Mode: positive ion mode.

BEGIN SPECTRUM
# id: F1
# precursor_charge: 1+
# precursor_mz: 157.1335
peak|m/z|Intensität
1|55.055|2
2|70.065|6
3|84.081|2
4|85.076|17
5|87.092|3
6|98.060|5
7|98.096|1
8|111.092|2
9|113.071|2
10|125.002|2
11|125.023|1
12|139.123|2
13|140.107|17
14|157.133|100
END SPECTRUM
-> Likely formula C8H16N2O ([M+H]+, ion C8H17N2O+). (p = 0.70). tR 0.4 min.
Peaks:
- 157.133 = C8H17N2O+ precursor
- 140.107 = C8H14NO+ (NH3 lost)
- 139.123 = C8H15N2+ (H2O lost)
- 113.071 = C5H9N2O+ (C3H8 lost)
- 111.092 = C6H11N2+ (C2H6O lost)
- 98.096 = C6H12N+ (C2H5NO lost)
- 98.060 = C5H8NO+ (C3H9N lost)
- 87.092 = C4H11N2+ (C4H6O lost)
- 85.076 = C4H9N2+ (C4H8O lost)
- 84.081 = C5H10N+ (C3H7NO lost)
- 70.065 = C4H8N+ (C4H9NO lost)
- 55.055 = C4H7+

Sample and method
Source given for the study: environmental samples
Acquired on: Q Exactive
Preparation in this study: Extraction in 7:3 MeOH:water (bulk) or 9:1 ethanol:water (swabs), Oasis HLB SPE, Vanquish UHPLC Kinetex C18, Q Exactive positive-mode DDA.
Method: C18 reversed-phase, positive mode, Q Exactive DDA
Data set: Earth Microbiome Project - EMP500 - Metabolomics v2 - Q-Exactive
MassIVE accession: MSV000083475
